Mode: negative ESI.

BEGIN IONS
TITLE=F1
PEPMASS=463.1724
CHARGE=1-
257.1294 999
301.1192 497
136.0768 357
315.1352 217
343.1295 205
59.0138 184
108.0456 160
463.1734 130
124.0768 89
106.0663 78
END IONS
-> C22H27N2O9-; most likely C22H28N2O9 as [M-H]-. No structure assigned. Confidence 0.97. Collision energy 27.5.
Assigned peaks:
m/z 463.1734 C22H27N2O9- (precursor)
m/z 343.1295 C15H21NO8-•
m/z 315.1352 C17H19N2O4-
m/z 257.1294 C15H17N2O2-
m/z 136.0768 C8H10NO-
m/z 124.0768 C7H10NO-
m/z 108.0456 C6H6NO-
m/z 106.0663 C7H8N-
m/z 59.0138 C2H3O2-

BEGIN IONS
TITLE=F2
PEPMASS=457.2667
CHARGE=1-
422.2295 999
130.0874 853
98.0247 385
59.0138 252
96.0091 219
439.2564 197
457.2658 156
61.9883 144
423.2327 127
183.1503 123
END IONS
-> The ion is C21H37N4O7-. Confidence 1.00. Collision energy 27.5.
Assigned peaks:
m/z 457.2658 C21H37N4O7- (precursor)
m/z 439.2564 C21H35N4O6-
m/z 422.2295 C21H32N3O6-
m/z 183.1503 C10H19N2O-
m/z 130.0874 C6H12NO2-
m/z 98.0247 C4H4NO2-
m/z 96.0091 C4H2NO2-
m/z 59.0138 C2H3O2-

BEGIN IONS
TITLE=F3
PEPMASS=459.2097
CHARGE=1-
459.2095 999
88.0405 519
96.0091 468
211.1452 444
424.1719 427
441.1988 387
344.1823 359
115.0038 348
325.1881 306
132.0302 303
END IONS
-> C19H31N4O9-; most likely C19H32N4O9 as [M-H]-. No structure assigned. Confidence 1.00. Collision energy 27.5.
Assigned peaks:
m/z 459.2095 C19H31N4O9- (precursor)
m/z 211.1452 C11H19N2O2-
m/z 132.0302 C4H6NO4-
m/z 115.0038 C4H3O4-
m/z 96.0091 C4H2NO2-
m/z 88.0405 C3H6NO2-

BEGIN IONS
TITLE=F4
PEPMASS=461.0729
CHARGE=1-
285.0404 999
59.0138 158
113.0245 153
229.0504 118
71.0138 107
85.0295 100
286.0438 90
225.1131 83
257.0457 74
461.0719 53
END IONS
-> C21H18O12, seen as [M-H]-. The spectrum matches Kaempferol 3-glucuronide, O=C(O)C1OC(Oc2c(-c3ccc(O)cc3)oc3cc(O)cc(O)c3c2=O)C(O)C(O)C1O (MSI level 2). Stereochemistry is not determined. Collision energy 27.5.
Assigned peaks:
m/z 461.0719 C21H17O12- (precursor)
m/z 285.0404 C15H9O6-
m/z 257.0457 C14H9O5-
m/z 229.0504 C13H9O4-
m/z 113.0245 C5H5O3-
m/z 85.0295 C4H5O2-
m/z 71.0138 C3H3O2-
m/z 59.0138 C2H3O2-

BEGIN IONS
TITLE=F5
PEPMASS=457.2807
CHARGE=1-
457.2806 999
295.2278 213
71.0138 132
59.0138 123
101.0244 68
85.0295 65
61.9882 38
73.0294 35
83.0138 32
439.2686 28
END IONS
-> The ion is C24H41O8-. Likely class: Fatty Acyls. Confidence 1.00. Collision energy 27.5.
Assigned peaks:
m/z 457.2806 C24H41O8- (precursor)
m/z 295.2278 C18H31O3-
m/z 101.0244 C4H5O3-
m/z 85.0295 C4H5O2-
m/z 83.0138 C4H3O2-
m/z 73.0294 C3H5O2-
m/z 71.0138 C3H3O2-
m/z 59.0138 C2H3O2-

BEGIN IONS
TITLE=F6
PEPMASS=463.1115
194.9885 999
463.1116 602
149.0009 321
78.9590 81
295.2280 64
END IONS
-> Unassigned. Collision energy 27.5.

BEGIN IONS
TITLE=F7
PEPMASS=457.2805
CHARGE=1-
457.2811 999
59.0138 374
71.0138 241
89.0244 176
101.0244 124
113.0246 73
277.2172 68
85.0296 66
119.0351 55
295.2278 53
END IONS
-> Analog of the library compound (C=C1C(OC2OC(CO)C(O)C(O)C2O)CC2C(C)(C)C(O)CCC2(C)C1CCC(C)=CCO); mass difference -26.0157, -C2H2. Ion C24H41O8-, neutral C24H42O8. Reads as C2H2 fewer. The scaffold is a hypothesis. Collision energy 27.5.
Assigned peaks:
m/z 457.2811 C24H41O8- (precursor)
m/z 277.2172 C18H29O2-
m/z 119.0351 C4H7O4-
m/z 113.0246 C5H5O3-
m/z 101.0244 C4H5O3-
m/z 89.0244 C3H5O3-
m/z 85.0296 C4H5O2-
m/z 71.0138 C3H3O2-
m/z 59.0138 C2H3O2-

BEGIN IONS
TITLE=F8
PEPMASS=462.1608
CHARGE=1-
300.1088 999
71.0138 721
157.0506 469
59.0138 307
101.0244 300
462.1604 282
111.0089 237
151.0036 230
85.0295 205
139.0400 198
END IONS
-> The ion is C19H28NO12-. Confidence 0.98. Collision energy 27.5.
Assigned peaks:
m/z 462.1604 C19H28NO12- (precursor)
m/z 300.1088 C13H18NO7-
m/z 157.0506 C7H9O4-
m/z 139.0400 C7H7O3-
m/z 111.0089 C5H3O3-
m/z 101.0244 C4H5O3-
m/z 85.0295 C4H5O2-
m/z 71.0138 C3H3O2-
m/z 59.0138 C2H3O2-

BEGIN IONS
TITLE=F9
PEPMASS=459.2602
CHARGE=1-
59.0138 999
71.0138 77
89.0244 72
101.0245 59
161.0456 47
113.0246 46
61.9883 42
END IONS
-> The ion is C23H39O9-. Confidence 0.93. Collision energy 27.5.
Assigned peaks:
m/z 161.0456 C6H9O5-
m/z 113.0246 C5H5O3-
m/z 101.0245 C4H5O3-
m/z 89.0244 C3H5O3-
m/z 71.0138 C3H3O2-
m/z 59.0138 C2H3O2-

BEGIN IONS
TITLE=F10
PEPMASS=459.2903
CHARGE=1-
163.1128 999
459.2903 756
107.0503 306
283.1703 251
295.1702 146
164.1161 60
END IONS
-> C31H39O3-; most likely C31H40O3 as [M-H]-. No structure assigned. Likely class: Benzene and substituted derivatives. Confidence 1.00. Collision energy 27.5.
Assigned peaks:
m/z 459.2903 C31H39O3- (precursor)
m/z 283.1703 C19H23O2-
m/z 163.1128 C11H15O-
m/z 107.0503 C7H7O-
Ranked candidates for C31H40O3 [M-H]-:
48% Cc1cc(Cc2cc(C)cc(C(C)(C)C)c2O)c(O)c(Cc2cc(C)cc(C(C)(C)C)c2O)c1
5% CCCCc1cc(C)cc(Cc2cc(C)cc(Cc3cc(C)cc(CCCC)c3O)c2O)c1O
47% none of these

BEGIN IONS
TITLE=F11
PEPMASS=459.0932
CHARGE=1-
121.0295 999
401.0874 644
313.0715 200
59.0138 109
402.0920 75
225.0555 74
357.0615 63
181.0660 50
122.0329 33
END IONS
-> C22H19O11-; most likely C22H20O11 as [M-H]-. No structure assigned. Confidence 0.92. Collision energy 27.5.
Assigned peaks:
m/z 357.0615 C18H13O8-
m/z 225.0555 C14H9O3-
m/z 181.0660 C13H9O-
m/z 121.0295 C7H5O2-
m/z 59.0138 C2H3O2-

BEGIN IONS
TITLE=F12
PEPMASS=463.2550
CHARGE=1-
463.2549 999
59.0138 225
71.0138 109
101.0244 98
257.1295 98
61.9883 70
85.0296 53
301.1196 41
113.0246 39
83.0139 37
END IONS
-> The ion is C22H39O10-. Confidence 0.93. Collision energy 27.5.
Assigned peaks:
m/z 463.2549 C22H39O10- (precursor)
m/z 113.0246 C5H5O3-
m/z 101.0244 C4H5O3-
m/z 85.0296 C4H5O2-
m/z 83.0139 C4H3O2-
m/z 71.0138 C3H3O2-
m/z 59.0138 C2H3O2-

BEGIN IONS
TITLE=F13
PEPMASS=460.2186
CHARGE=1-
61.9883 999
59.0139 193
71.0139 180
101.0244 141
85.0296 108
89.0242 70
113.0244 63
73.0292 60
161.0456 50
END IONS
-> Precursor ion composition C21H34NO10-; no structure assigned. Collision energy 27.5.
Assigned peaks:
m/z 161.0456 C6H9O5-
m/z 113.0244 C5H5O3-
m/z 101.0244 C4H5O3-
m/z 89.0242 C3H5O3-
m/z 85.0296 C4H5O2-
m/z 73.0292 C3H5O2-
m/z 71.0139 C3H3O2-
m/z 59.0139 C2H3O2-

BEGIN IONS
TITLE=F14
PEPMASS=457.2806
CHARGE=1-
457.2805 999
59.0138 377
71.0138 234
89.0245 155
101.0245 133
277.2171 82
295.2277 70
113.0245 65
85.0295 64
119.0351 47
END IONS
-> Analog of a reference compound (C=C1C(OC2OC(CO)C(O)C(O)C2O)CC2C(C)(C)C(O)CCC2(C)C1CCC(C)=CCO); mass difference -26.0157, -C2H2. That gives C24H42O8 ([M-H]-). Likely change: C2H2 fewer. The link is tentative. Collision energy 27.5.
Assigned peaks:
m/z 457.2805 C24H41O8- (precursor)
m/z 119.0351 C4H7O4-
m/z 113.0245 C5H5O3-
m/z 101.0245 C4H5O3-
m/z 89.0245 C3H5O3-
m/z 85.0295 C4H5O2-
m/z 71.0138 C3H3O2-
m/z 59.0138 C2H3O2-

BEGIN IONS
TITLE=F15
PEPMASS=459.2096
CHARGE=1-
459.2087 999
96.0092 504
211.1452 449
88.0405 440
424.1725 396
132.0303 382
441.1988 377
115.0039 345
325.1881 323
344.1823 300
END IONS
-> C19H31N4O9-; most likely C19H32N4O9 as [M-H]-. No structure assigned. Likely class: Polypeptides. Confidence 1.00. Collision energy 27.5.
Assigned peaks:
m/z 459.2087 C19H31N4O9- (precursor)
m/z 424.1725 C19H26N3O8-
m/z 211.1452 C11H19N2O2-
m/z 132.0303 C4H6NO4-
m/z 115.0039 C4H3O4-
m/z 96.0092 C4H2NO2-
m/z 88.0405 C3H6NO2-

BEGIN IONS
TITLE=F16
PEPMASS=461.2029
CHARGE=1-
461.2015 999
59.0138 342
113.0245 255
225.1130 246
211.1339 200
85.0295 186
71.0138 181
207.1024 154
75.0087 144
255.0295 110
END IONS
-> The ion is C21H33O11-. Confidence 0.98. Collision energy 27.5.
Assigned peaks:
m/z 461.2015 C21H33O11- (precursor)
m/z 225.1130 C12H17O4-
m/z 211.1339 C12H19O3-
m/z 207.1024 C12H15O3-
m/z 113.0245 C5H5O3-
m/z 85.0295 C4H5O2-
m/z 75.0087 C2H3O3-
m/z 71.0138 C3H3O2-
m/z 59.0138 C2H3O2-

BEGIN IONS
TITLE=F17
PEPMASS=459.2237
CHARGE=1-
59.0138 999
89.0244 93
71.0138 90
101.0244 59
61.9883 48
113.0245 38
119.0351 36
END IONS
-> C22H35O10-; most likely C22H36O10 as [M-H]-. No structure assigned. Confidence 0.97. Collision energy 27.5.
Assigned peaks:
m/z 101.0244 C4H5O3-
m/z 89.0244 C3H5O3-
m/z 71.0138 C3H3O2-
m/z 59.0138 C2H3O2-

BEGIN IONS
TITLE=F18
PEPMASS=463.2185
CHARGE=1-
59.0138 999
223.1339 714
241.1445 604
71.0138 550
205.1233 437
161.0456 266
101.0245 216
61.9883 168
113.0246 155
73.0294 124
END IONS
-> The ion is C21H35O11-. Confidence 1.00. Collision energy 27.5.
Assigned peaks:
m/z 241.1445 C13H21O4-
m/z 223.1339 C13H19O3-
m/z 205.1233 C13H17O2-
m/z 161.0456 C6H9O5-
m/z 113.0246 C5H5O3-
m/z 101.0245 C4H5O3-
m/z 73.0294 C3H5O2-
m/z 71.0138 C3H3O2-
m/z 59.0138 C2H3O2-

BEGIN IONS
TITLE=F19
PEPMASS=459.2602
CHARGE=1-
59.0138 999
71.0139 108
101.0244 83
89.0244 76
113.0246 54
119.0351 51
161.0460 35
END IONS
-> The ion is C23H39O9-. Confidence 0.93. Collision energy 27.5.
Assigned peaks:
m/z 119.0351 C4H7O4-
m/z 113.0246 C5H5O3-
m/z 101.0244 C4H5O3-
m/z 89.0244 C3H5O3-
m/z 71.0139 C3H3O2-
m/z 59.0138 C2H3O2-

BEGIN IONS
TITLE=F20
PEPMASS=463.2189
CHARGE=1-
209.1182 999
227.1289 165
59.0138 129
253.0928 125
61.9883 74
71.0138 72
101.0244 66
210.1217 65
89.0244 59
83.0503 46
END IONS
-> The ion is C21H35O11-. Confidence 0.98. Collision energy 27.5.
Assigned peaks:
m/z 253.0928 C9H17O8-
m/z 227.1289 C12H19O4-
m/z 209.1182 C12H17O3-
m/z 101.0244 C4H5O3-
m/z 89.0244 C3H5O3-
m/z 83.0503 C5H7O-
m/z 71.0138 C3H3O2-
m/z 59.0138 C2H3O2-

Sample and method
Study organism: Lycium chinense
Mass spectrometer: Q Exactive
Study: Reference metabolome of Lycium chinense, several tissues, redundant spectra removed
